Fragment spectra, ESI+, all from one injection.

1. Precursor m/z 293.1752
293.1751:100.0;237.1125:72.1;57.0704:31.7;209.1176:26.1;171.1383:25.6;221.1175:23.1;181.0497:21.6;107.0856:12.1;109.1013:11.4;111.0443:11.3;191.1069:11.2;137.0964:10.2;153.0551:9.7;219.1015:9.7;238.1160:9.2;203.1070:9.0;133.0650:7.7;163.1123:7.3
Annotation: Ion formula C17H25O4+; adduct and structure open. Retention 249 s.
Peak formulas, by exact mass: 57.0704 = C4H9+; 107.0856 = C8H11+; 109.1013 = C8H13+; 111.0443 = C6H7O2+; 133.0650 = C9H9O+; 137.0964 = C9H13O+; 153.0551 = C8H9O3+; 163.1123 = C11H15O+; 171.1383 = C10H19O2+; 181.0497 = C9H9O4+; 191.1069 = C12H15O2+; 203.1070 = C13H15O2+ loss of C4H10O2; 209.1176 = C12H17O3+ loss of C5H8O; 219.1015 = C13H15O3+ loss of C4H10O; 221.1175 = C13H17O3+ loss of C4H8O; 237.1125 = C13H17O4+ loss of C4H8; 293.1751 = precursor

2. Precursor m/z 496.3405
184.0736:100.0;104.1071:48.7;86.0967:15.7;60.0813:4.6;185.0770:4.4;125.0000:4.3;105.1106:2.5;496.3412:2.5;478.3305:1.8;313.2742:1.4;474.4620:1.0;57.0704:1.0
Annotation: Level 3: LPC 16:0 | C24H50NO7P | [M+H]+. Retention 250 s.
Peak formulas, by exact mass: 60.0813 = C3H10N+; 86.0967 = C5H12N+; 104.1071 = C5H14NO+; 125.0000 = C2H6O4P+; 184.0736 = C5H15NO4P+; 496.3412 = precursor

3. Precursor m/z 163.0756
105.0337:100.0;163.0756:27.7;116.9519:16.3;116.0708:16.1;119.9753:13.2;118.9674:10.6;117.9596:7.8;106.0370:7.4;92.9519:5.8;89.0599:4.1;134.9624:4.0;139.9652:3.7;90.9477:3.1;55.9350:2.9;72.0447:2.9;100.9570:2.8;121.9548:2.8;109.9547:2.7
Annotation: Ion formula C10H11O2+; adduct and structure open. May be an in-source fragment. Retention 256 s.
Peak formulas, by exact mass: 105.0337 = C7H5O+ loss of C3H6O; 163.0756 = precursor

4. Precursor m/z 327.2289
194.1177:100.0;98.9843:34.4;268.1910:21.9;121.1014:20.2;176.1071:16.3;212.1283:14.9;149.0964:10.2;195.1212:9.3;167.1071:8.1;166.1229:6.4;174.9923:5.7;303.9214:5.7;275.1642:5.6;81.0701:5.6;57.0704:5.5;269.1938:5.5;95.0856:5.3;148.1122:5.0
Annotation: Likely formula C17H27NO4 ([M+NH4]+, ion C17H31N2O4+). Retention 257 s.
Peak formulas, by exact mass: 57.0704 = C4H9+; 81.0701 = C6H9+; 95.0856 = C7H11+; 121.1014 = C9H13+; 148.1122 = C10H14N+; 149.0964 = C10H13O+; 166.1229 = C10H16NO+; 167.1071 = C10H15O2+; 176.1071 = C11H14NO+; 194.1177 = C11H16NO2+; 212.1283 = C11H18NO3+; 268.1910 = C15H26NO3+ loss of C2H5NO

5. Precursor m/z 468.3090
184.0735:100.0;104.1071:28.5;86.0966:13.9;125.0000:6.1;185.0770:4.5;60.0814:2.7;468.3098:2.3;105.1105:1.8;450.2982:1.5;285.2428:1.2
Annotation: Lipid: LPC 14:0 (C22H46NO7P, [M+H]+). Branching and the place of the chain on the backbone are not determined. Retention 259 s.
Peak formulas, by exact mass: 86.0966 = C5H12N+; 104.1071 = C5H14NO+; 125.0000 = C2H6O4P+; 184.0735 = C5H15NO4P+; 468.3098 = precursor

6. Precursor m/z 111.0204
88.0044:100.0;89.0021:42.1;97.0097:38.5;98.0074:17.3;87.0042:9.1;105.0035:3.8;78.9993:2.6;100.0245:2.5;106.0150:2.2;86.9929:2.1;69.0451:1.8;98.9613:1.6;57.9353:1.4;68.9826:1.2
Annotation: No confident match or formula. Retention 260 s.

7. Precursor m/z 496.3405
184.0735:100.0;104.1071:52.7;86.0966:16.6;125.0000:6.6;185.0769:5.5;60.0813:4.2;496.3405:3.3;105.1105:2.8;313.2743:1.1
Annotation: Level 3: LPC 16:0 | C24H50NO7P | [M+H]+. Retention 261 s.
Peak formulas, by exact mass: 60.0813 = C3H10N+; 86.0966 = C5H12N+; 104.1071 = C5H14NO+; 125.0000 = C2H6O4P+; 184.0735 = C5H15NO4P+; 496.3405 = precursor

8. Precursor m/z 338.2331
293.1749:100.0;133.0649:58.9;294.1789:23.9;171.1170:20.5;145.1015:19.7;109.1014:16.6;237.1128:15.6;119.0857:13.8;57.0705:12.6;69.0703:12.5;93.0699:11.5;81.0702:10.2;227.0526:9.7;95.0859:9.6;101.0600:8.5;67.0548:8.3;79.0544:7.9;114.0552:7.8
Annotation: Ion formula C19H32NO4+; adduct and structure open. Retention 264 s.
Peak formulas, by exact mass: 57.0705 = C4H9+; 67.0548 = C5H7+; 69.0703 = C5H9+; 79.0544 = C6H7+; 81.0702 = C6H9+; 93.0699 = C7H9+; 95.0859 = C7H11+; 101.0600 = C5H9O2+; 109.1014 = C8H13+; 119.0857 = C9H11+; 133.0649 = C9H9O+; 145.1015 = C11H13+; 171.1170 = C13H15+; 237.1128 = C13H17O4+; 293.1749 = C17H25O4+ loss of C2H7N

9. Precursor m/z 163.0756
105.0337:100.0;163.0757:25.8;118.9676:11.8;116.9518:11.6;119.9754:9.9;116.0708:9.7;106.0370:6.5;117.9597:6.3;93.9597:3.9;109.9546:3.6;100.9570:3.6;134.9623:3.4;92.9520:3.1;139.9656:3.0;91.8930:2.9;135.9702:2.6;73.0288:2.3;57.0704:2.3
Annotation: Ion formula C10H11O2+; adduct and structure open. Retention 267 s.
Peak formulas, by exact mass: 105.0337 = C7H5O+ loss of C3H6O; 163.0757 = precursor
Chance of each structure for C10H10O2 [M+H]+: Benzoylacetone, CC(=O)CC(=O)c1ccccc1 (0.35); Allyl benzoate, C=CCOC(=O)c1ccccc1 (0.18); none of these (0.47)

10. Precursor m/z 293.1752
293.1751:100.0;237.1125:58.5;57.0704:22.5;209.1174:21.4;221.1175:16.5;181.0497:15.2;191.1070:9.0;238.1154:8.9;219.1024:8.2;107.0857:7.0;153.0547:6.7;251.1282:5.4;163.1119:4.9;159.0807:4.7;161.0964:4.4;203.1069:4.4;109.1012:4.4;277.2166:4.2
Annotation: Ion formula C17H25O4+; adduct and structure open. Retention 271 s.
Peak formulas, by exact mass: 57.0704 = C4H9+; 107.0857 = C8H11+; 109.1012 = C8H13+; 153.0547 = C8H9O3+; 159.0807 = C11H11O+; 161.0964 = C11H13O+; 163.1119 = C11H15O+; 181.0497 = C9H9O4+; 191.1070 = C12H15O2+; 203.1069 = C13H15O2+ loss of C4H10O2; 209.1174 = C12H17O3+ loss of C5H8O; 219.1024 = C13H15O3+ loss of C4H10O; 221.1175 = C13H17O3+ loss of C4H8O; 237.1125 = C13H17O4+ loss of C4H8; 251.1282 = C14H19O4+ loss of C3H6; 293.1751 = precursor

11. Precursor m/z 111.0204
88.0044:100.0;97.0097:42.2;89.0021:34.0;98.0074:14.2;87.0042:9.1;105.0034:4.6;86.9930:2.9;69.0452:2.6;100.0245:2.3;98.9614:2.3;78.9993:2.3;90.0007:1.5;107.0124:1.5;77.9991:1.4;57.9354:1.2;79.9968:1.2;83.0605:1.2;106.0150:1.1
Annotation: Unknown. Retention 271 s.

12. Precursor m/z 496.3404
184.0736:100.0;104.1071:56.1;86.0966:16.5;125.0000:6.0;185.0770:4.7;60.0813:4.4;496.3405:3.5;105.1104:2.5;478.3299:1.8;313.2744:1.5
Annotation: [M+H]+ of LPC 16:0, C24H50NO7P (rule-based lipid annotation). Retention 271 s.
Peak formulas, by exact mass: 60.0813 = C3H10N+; 86.0966 = C5H12N+; 104.1071 = C5H14NO+; 125.0000 = C2H6O4P+; 184.0736 = C5H15NO4P+; 496.3405 = precursor

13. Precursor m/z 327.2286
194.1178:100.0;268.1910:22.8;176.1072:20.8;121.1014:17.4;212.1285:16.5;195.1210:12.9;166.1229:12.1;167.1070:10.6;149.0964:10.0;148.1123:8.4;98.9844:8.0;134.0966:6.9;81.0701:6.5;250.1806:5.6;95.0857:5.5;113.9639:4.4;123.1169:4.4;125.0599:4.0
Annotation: Likely formula C17H27NO4 ([M+NH4]+, ion C17H31N2O4+). Retention 279 s.
Peak formulas, by exact mass: 81.0701 = C6H9+; 95.0857 = C7H11+; 121.1014 = C9H13+; 123.1169 = C9H15+; 134.0966 = C9H12N+; 148.1123 = C10H14N+; 149.0964 = C10H13O+; 166.1229 = C10H16NO+; 167.1070 = C10H15O2+; 176.1072 = C11H14NO+; 194.1178 = C11H16NO2+; 212.1285 = C11H18NO3+; 250.1806 = C15H24NO2+ loss of C2H7NO2; 268.1910 = C15H26NO3+ loss of C2H5NO

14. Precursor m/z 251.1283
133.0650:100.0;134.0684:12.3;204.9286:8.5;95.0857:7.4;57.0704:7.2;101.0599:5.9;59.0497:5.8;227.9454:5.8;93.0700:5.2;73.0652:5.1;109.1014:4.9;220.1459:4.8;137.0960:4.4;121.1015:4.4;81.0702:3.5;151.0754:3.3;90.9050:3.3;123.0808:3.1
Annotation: Likely formula C14H18O4 ([M+H]+, ion C14H19O4+). Retention 281 s.
Peak formulas, by exact mass: 57.0704 = C4H9+; 59.0497 = C3H7O+; 73.0652 = C4H9O+; 93.0700 = C7H9+; 95.0857 = C7H11+; 101.0599 = C5H9O2+; 109.1014 = C8H13+; 121.1015 = C9H13+; 133.0650 = C9H9O+; 137.0960 = C9H13O+

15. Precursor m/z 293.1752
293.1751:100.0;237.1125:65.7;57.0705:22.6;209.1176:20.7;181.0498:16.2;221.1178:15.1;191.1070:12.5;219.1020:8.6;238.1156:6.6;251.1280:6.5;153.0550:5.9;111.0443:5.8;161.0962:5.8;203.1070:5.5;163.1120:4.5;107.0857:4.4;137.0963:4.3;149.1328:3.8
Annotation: Likely formula C17H24O4 ([M+H]+, ion C17H25O4+). Retention 281 s.
Peak formulas, by exact mass: 57.0705 = C4H9+; 107.0857 = C8H11+; 111.0443 = C6H7O2+; 137.0963 = C9H13O+; 149.1328 = C11H17+; 153.0550 = C8H9O3+; 161.0962 = C11H13O+; 163.1120 = C11H15O+; 181.0498 = C9H9O4+; 191.1070 = C12H15O2+; 203.1070 = C13H15O2+ loss of C4H10O2; 209.1176 = C12H17O3+ loss of C5H8O; 219.1020 = C13H15O3+ loss of C4H10O; 221.1178 = C13H17O3+ loss of C4H8O; 237.1125 = C13H17O4+ loss of C4H8; 251.1280 = C14H19O4+ loss of C3H6; 293.1751 = precursor

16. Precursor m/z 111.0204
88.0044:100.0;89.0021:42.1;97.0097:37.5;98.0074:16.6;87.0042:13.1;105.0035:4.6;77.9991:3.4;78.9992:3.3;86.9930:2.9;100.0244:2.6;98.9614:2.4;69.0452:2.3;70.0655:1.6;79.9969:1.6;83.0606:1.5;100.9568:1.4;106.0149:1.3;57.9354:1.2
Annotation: Not annotated. Retention 282 s.

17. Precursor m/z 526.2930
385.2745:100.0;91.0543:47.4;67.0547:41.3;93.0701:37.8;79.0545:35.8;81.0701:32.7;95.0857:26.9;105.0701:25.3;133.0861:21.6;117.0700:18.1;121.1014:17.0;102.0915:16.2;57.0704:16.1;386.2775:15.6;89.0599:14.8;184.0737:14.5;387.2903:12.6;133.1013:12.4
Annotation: Ion formula C27H45NO7P+; adduct and structure open. Likely class: Glycerophospholipids. Retention 282 s.
Peak formulas, by exact mass: 57.0704 = C4H9+; 67.0547 = C5H7+; 79.0545 = C6H7+; 81.0701 = C6H9+; 91.0543 = C7H7+; 93.0701 = C7H9+; 95.0857 = C7H11+; 102.0915 = C5H12NO+; 105.0701 = C8H9+; 117.0700 = C9H9+; 121.1014 = C9H13+; 133.1013 = C10H13+; 184.0737 = C5H15NO4P+; 385.2745 = C25H37O3+; 387.2903 = C25H39O3+

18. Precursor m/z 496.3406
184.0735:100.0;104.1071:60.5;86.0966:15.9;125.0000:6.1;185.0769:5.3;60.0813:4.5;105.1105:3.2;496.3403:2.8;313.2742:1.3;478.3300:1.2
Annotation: [M+H]+ of LPC 16:0, C24H50NO7P (rule-based lipid annotation). Branching and the place of the chain on the backbone are not determined. Retention 282 s.
Peak formulas, by exact mass: 60.0813 = C3H10N+; 86.0966 = C5H12N+; 104.1071 = C5H14NO+; 125.0000 = C2H6O4P+; 184.0735 = C5H15NO4P+; 496.3403 = precursor

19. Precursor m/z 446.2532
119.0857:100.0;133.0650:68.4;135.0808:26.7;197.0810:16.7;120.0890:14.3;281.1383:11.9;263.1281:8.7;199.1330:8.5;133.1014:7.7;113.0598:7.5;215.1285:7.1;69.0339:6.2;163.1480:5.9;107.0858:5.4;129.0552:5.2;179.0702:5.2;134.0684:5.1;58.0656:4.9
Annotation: Likely formula C25H32O6 ([M+NH4]+, ion C25H36NO6+). Retention 283 s.
Peak formulas, by exact mass: 69.0339 = C4H5O+; 107.0858 = C8H11+; 113.0598 = C6H9O2+; 119.0857 = C9H11+; 129.0552 = C6H9O3+; 133.0650 = C9H9O+; 133.1014 = C10H13+; 135.0808 = C9H11O+; 163.1480 = C12H19+; 179.0702 = C10H11O3+; 197.0810 = C10H13O4+; 199.1330 = C11H19O3+; 215.1285 = C11H19O4+; 263.1281 = C15H19O4+; 281.1383 = C15H21O5+
Chance of each structure for C25H32O6 [M+NH4]+: Cc1ccc(C2OC3COC(c4ccc(C(C)C)cc4)OC3C(C(O)CO)O2)cc1C (0.18); Cc1ccc(C2OCC3OC(c4ccc(C(C)C)cc4)OC(C(O)CO)C3O2)cc1C (0.10); Cc1ccc(C2OC(C(O)CO)C3OC(c4ccc(C)c(C)c4)OC(C)C3O2)cc1C (0.05); none of these (0.67)

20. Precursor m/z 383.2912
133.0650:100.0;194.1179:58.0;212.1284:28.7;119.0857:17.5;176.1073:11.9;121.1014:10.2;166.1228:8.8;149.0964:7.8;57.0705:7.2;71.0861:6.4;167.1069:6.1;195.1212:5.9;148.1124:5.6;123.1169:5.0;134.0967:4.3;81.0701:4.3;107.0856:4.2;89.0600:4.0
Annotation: Likely formula C21H35NO4 ([M+NH4]+, ion C21H39N2O4+). Retention 286 s.
Peak formulas, by exact mass: 57.0705 = C4H9+; 71.0861 = C5H11+; 81.0701 = C6H9+; 107.0856 = C8H11+; 119.0857 = C9H11+; 121.1014 = C9H13+; 123.1169 = C9H15+; 133.0650 = C9H9O+; 134.0967 = C9H12N+; 148.1124 = C10H14N+; 149.0964 = C10H13O+; 166.1228 = C10H16NO+; 167.1069 = C10H15O2+; 176.1073 = C11H14NO+; 194.1179 = C11H16NO2+; 212.1284 = C11H18NO3+

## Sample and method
Organism: Mus musculus
Mass spectrometer: Q Exactive
Study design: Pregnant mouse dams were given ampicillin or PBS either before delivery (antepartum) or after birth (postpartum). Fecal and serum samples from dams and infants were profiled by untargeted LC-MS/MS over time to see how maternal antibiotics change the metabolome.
Method: C18 positive mode DDA Q Exactive
Study: Maternal Infant Mouse Antibiotics
Keywords: antibiotics, milk
